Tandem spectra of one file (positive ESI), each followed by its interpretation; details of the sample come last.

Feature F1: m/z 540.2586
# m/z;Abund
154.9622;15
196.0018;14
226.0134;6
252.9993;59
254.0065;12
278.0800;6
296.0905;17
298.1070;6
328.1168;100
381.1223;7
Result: Unassigned. Eluted at 462 s.

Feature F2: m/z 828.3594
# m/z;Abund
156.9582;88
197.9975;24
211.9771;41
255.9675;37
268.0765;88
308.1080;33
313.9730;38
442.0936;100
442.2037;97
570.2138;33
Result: Not annotated. Eluted at 466 s.

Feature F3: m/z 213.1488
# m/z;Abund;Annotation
55.0178;36;C3H3O+
55.0542;47;C4H7+
67.0541;43;C5H7+
69.0334;54;C4H5O+
69.0698;75;C5H9+
79.0541;41;C6H7+
81.0698;63;C6H9+
93.0698;45;C7H9+
97.0647;100;C6H9O+
143.0341;31;
Result: The ion is C12H21O3+. Eluted at 467 s.

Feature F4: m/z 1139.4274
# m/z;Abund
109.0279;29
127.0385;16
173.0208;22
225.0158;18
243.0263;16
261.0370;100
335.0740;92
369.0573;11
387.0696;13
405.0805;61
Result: Not annotated. Eluted at 468 s.

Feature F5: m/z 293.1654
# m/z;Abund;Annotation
69.0699;8;C5H9+
193.0759;4;C13H9N2+
205.0763;12;C14H9N2+ (C5H12O lost)
221.1077;3;C15H13N2+ (C4H8O lost)
225.1034;2;
245.1074;3;C17H13N2+ (C2H8O lost)
251.1545;4;C17H19N2+ (C2H2O lost)
261.1388;59;C18H17N2+ (CH4O lost)
263.1181;8;C17H15N2O+ (C2H6 lost)
293.1653;100;C19H21N2O+ precursor
Result: The ion is C19H21N2O+. Eluted at 470 s.

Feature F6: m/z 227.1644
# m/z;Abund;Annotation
55.0542;53;C4H7+
67.0542;86;C5H7+
69.0698;46;C5H9+
79.0542;28;C6H7+
81.0698;89;C6H9+
93.0699;32;C7H9+
95.0855;100;C7H11+
99.0440;34;C5H7O2+
107.0855;29;C8H11+
109.1012;33;C8H13+
Result: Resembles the [M+H-H2O]+ spectrum of 12-Hydroxy lauric acid (O=C(O)CCCCCCCCCCCO, m/z 199.1693); the precursor differs by +CO. 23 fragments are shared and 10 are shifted. Ion formula C13H23O3+. Treat the relationship as a lead only. Eluted at 471 s.

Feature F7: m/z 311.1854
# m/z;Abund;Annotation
67.0546;28;C5H7+
81.0704;21;C6H9+
85.0653;100;C5H9O+
93.0705;24;C7H9+
95.0862;37;C7H11+
107.0862;20;C8H11+
119.0864;41;C9H11+
145.1021;17;C11H13+
147.0815;21;
193.0875;17;
Result: The ion is C17H27O5+. Eluted at 472 s.
Structure candidates for C17H26O5 [M+H]+, most likely first: CC1CCC2C(C)C(CC=O)OC3OC4(C)CCC1C32OO4, p=0.18; other, p=0.82

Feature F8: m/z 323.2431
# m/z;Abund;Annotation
69.0697;6;C5H9+
73.0646;4;C4H9O+
85.1010;29;C6H13+
87.0439;3;
89.0596;100;C4H9O2+
133.0860;20;C6H13O3+
Result: Ion C16H35O6+, likely [M+H]+ of C16H34O6; structure open. Likely class: Organooxygen compounds. Eluted at 473 s.
Structure candidates for C16H34O6 [M+H]+, most likely first: 2-[2-[2-[2-(2-hexoxyethoxy)ethoxy]ethoxy]ethoxy]ethanol, CCCCCCOCCOCCOCCOCCOCCO, p=0.49; CC(C)CCCOCCOCCOCCOCCOCCO, p=0.13; CCC(C)CCOCCOCCOCCOCCOCCO, p=0.10; other, p=0.28

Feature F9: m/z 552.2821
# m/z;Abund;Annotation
72.0807;40;C4H10N+
136.0755;100;C8H10NO+
146.0598;16;C9H8NO+
171.1490;33;C9H19N2O+
174.0548;29;C10H8NO2+
181.0970;32;C9H13N2O2+
199.1439;18;C10H19N2O2+
235.1438;20;C13H19N2O2+
262.1547;12;C14H20N3O2+
354.1438;36;C19H20N3O4+
Result: The ion is C29H38N5O6+. Eluted at 473 s.

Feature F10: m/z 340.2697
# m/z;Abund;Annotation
69.0702;7;C5H9+
73.0651;4;C4H9O+
85.1016;28;C6H13+
86.0962;8;
89.0601;100;C4H9O2+
106.0300;3;
116.1188;4;
133.0867;32;C6H13O3+
177.1143;6;
239.1514;5;
Result: Ion C16H38NO6+, likely [M+NH4]+ of C16H34O6; structure open. Likely class: Organooxygen compounds. Eluted at 474 s.
Structure candidates for C16H34O6 [M+NH4]+, most likely first: 2-[2-[2-[2-(2-hexoxyethoxy)ethoxy]ethoxy]ethoxy]ethanol, CCCCCCOCCOCCOCCOCCOCCO, p=0.30; CC(C)CCCOCCOCCOCCOCCOCCO, p=0.12; CCC(C)CCOCCOCCOCCOCCOCCO, p=0.11; other, p=0.47

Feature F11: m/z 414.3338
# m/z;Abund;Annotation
69.0698;3;
85.0283;2;
86.0963;100;C5H12N+
131.0340;4;
188.1647;40;C10H22NO2+
199.1807;38;C11H23N2O+
223.1332;6;C13H19O3+
227.1759;8;C12H23N2O2+
241.1437;2;
301.2496;3;
Result: Ion C22H44N3O4+, likely [M+H]+ of C22H43N3O4; structure open. Likely class: Polypeptides. Eluted at 475 s.

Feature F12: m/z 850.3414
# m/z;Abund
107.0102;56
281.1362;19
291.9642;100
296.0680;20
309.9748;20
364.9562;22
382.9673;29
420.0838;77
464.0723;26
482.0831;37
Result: Unknown. Eluted at 475 s.

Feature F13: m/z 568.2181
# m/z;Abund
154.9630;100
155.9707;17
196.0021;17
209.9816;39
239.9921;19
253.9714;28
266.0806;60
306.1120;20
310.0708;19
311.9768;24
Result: Not annotated. Eluted at 476 s.

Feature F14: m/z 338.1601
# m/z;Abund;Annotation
71.0851;57;C5H11+
82.0650;6;C5H8N+
99.0800;14;C6H11O+
166.0860;7;C9H12NO2+
176.0703;15;C10H10NO2+
183.1011;9;C10H15O3+
194.0807;51;C10H12NO3+
280.1538;6;C15H22NO4+ (C2H2O2 lost)
292.1543;29;C16H22NO4+ (CH2O2 lost)
338.1595;100;C17H24NO6+ precursor
Result: The ion is C17H24NO6+. Eluted at 478 s.

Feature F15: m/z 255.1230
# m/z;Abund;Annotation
55.0178;33;C3H3O+
55.0541;100;C4H7+
67.0540;20;C5H7+
79.0541;24;C6H7+
81.0697;31;C6H9+
83.0854;18;C6H11+
97.1010;29;C7H13+
107.0854;37;C8H11+
125.0961;26;C8H13O+
191.1071;20;C12H15O2+ (CH2O2 + H2O lost)
Result: The ion is C13H19O5+. Eluted at 479 s.

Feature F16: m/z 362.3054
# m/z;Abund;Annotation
71.0496;8;C4H7O+
91.0547;100;C7H7+
97.0653;59;C6H9O+
109.1020;5;C8H13+
121.1018;6;C9H13+
136.1131;8;
209.1919;35;
227.2029;11;
270.2457;26;
362.3092;40;C23H40NO2+ precursor
Result: The ion is C23H40NO2+. Eluted at 479 s.

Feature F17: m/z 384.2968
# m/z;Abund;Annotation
69.0698;5;C5H9+
73.0647;4;C4H9O+
85.1011;29;C6H13+
87.0439;3;
89.0596;100;C4H9O2+
128.0707;8;
133.0860;30;C6H13O3+
173.1539;4;C10H21O2+
177.1127;5;C8H17O4+
283.1773;4;
Result: Ion C18H42NO7+, likely [M+NH4]+ of C18H38O7; structure open. Likely class: Organooxygen compounds. Eluted at 480 s.
Structure candidates for C18H38O7 [M+NH4]+, most likely first: CCCCCCOCCOCCOCCOCCOCCOCCO, p=0.16; CCC(C)CCOCCOCCOCCOCCOCCOCCO, p=0.10; CC(C)CCCOCCOCCOCCOCCOCCOCCO (in silico), p=0.04; other, p=0.70

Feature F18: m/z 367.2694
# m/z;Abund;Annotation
69.0697;8;C5H9+
84.0805;5;
85.1011;27;C6H13+
87.0437;4;
89.0596;100;C4H9O2+
133.0858;18;C6H13O3+
177.2110;4;
196.1699;35;
213.1973;10;
310.9132;4;
Result: Ion C18H39O7+, likely [M+H]+ of C18H38O7; structure open. Eluted at 480 s.
Structure candidates for C18H38O7 [M+H]+, most likely first: CCC(C)CCOCCOCCOCCOCCOCCOCCO, p=0.09; CCCCCCOCCOCCOCCOCCOCCOCCO, p=0.08; other, p=0.83

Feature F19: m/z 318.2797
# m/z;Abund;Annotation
58.0651;19;C3H8N+
84.9417;3;
85.1010;8;C6H13+
91.0541;100;C7H7+
93.0858;3;
113.0960;4;
148.9221;3;
183.1741;8;C12H23O+
226.2173;24;C14H28NO+ (C7H8 lost)
318.2809;23;C21H36NO+ precursor
Result: The ion is C21H36NO+. Eluted at 482 s.

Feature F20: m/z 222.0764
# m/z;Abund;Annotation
61.0284;3;
71.0127;2;
74.0599;9;C3H8NO+
107.0491;42;C7H7O+
120.0443;18;C7H6NO+
121.0284;43;C7H5O2+
134.0600;100;C8H8NO+ (C3H4O3 lost)
162.0550;53;C9H8NO2+ (C2H4O2 lost)
222.0764;29;C11H12NO4+ precursor
Result: Ion C11H12NO4+, likely [M+H]+ of C11H11NO4; structure open. Eluted at 482 s.
Structure candidates for C11H11NO4 [M+H]+, most likely first: methyl-2-(2'-hydroxyphenyl)-2-oxazoline-, COC(=O)C1COC(c2ccccc2O)=N1, p=0.21; COC(=O)C1COC(c2ccc(O)cc2)=N1, p=0.11; other, p=0.68

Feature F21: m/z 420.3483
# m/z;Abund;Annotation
91.0538;100;C7H7+
254.2481;8;C16H32NO+
256.2640;6;C16H34NO+
328.2849;28;C19H38NO3+ (C7H8 lost)
420.3477;65;C26H46NO3+ precursor
Result: The ion is C26H46NO3+. Eluted at 483 s.

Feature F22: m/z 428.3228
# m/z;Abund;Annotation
69.0697;6;C5H9+
73.0645;4;
85.1010;32;C6H13+
87.0438;3;
89.0595;100;C4H9O2+
117.0911;4;C6H13O2+
129.1275;4;
133.0859;37;C6H13O3+
173.1540;6;C10H21O2+
177.1124;7;C8H17O4+
Result: Ion C20H46NO8+, likely [M+NH4]+ of C20H42O8; structure open. Likely class: Organooxygen compounds. Eluted at 485 s.
Structure candidates for C20H42O8 [M+NH4]+, most likely first: CCCCCCOCCOCCOCCOCCOCCOCCOCCO, p=0.47; CCC(C)CCOCCOCCOCCOCCOCCOCCOCCO, p=0.12; other, p=0.41

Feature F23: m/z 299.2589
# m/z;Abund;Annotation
57.0334;35;C3H5O+
57.0698;100;C4H9+
67.0541;39;C5H7+
69.0697;45;C5H9+
71.0854;32;C5H11+
81.0697;57;C6H9+
83.0854;23;C6H11+
95.0854;70;C7H11+
109.1012;38;C8H13+
299.2592;21;C18H35O3+ precursor
Result: The ion is C18H35O3+. Eluted at 485 s.

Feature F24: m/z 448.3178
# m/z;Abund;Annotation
69.0698;4;C5H9+
86.0963;100;C5H12N+
120.0807;76;C8H10N+
132.0807;6;C9H10N+
188.1649;57;C10H22NO2+
233.1656;63;C14H21N2O+
233.1911;4;
261.1609;10;
335.2339;8;C19H31N2O3+
413.7022;2;
Result: Ion C25H42N3O4+, likely [M+H]+ of C25H41N3O4; structure open. Eluted at 485 s.

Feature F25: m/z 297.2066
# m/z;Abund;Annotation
57.0698;65;C4H9+
67.0541;13;C5H7+
81.0698;12;C6H9+
85.1011;100;C6H13+
93.0698;14;C7H9+
95.0854;26;C7H11+
113.0961;23;C7H13O+
133.0649;23;C9H9O+
167.1070;12;C10H15O2+
185.1176;19;C10H17O3+
Result: The ion is C17H29O4+. Eluted at 490 s.

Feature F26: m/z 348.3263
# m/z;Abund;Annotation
91.0541;100;C7H7+
256.2635;28;C16H34NO+ (C7H8 lost)
348.3259;36;C23H42NO+ precursor
Result: Ion C23H42NO+, likely [M]+ of C23H42NO; structure open. Eluted at 492 s.
Structure candidates for C23H42NO [M]+, most likely first: CCCCCCCCCCCCC(O)C[N+](C)(C)Cc1ccccc1 (in silico), p=0.16; other, p=0.84

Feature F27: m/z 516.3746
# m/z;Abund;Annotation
73.0646;4;C4H9O+
85.1011;16;C6H13+
87.0439;9;C4H7O2+
89.0596;100;C4H9O2+
117.0911;6;C6H13O2+
133.0860;46;C6H13O3+
173.1543;5;C10H21O2+
177.1130;11;C8H17O4+
239.1498;8;C10H23O6+
499.3533;4;
Result: Level 3: related to the [M+NH4]+ ion of Polidocanol, CCCCCCCCCCCCOCCOCCOCCOCCOCCOCCOCCOCCOCCO, with -C6H12 (-84.0939 Da). 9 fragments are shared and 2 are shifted. Ion C24H54NO10+, neutral C24H50O10. The scaffold is a hypothesis. Eluted at 492 s.

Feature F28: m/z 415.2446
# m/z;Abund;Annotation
84.0440;94;C4H6NO+
130.0494;100;C5H8NO3+
205.1585;10;C14H21O+
233.1536;7;C15H21O2+
268.1907;16;C15H26NO3+
288.1962;8;C18H26NO2+
306.2066;27;C18H28NO3+
334.2013;18;C19H28NO4+ (CH7NO3 lost)
352.2118;12;C19H30NO5+ (CH5NO2 lost)
380.2075;5;C20H30NO6+ (H2O + NH3 lost)
Result: Ion C20H35N2O7+, likely [M+H]+ of C20H34N2O7; structure open. Eluted at 493 s.

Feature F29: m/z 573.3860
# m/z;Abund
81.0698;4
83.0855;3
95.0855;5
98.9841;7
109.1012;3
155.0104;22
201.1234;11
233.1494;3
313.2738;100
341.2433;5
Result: Unassigned. Eluted at 493 s.

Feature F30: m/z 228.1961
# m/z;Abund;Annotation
55.0541;57;C4H7+
67.0541;50;C5H7+
69.0697;37;C5H9+
71.0490;51;C4H7O+
79.0541;26;C6H7+
81.0697;92;C6H9+
83.0854;21;C6H11+
93.0697;23;C7H9+
95.0854;100;C7H11+
228.1966;23;C13H26NO2+ precursor
Result: The ion is C13H26NO2+. Eluted at 495 s.

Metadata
Sample origin: Streptomyces coelicolor
Mass spectrometer: Orbitrap ID-X
Extract: butanol
Method: Orbitrap ID-X LC-MS/MS
Study: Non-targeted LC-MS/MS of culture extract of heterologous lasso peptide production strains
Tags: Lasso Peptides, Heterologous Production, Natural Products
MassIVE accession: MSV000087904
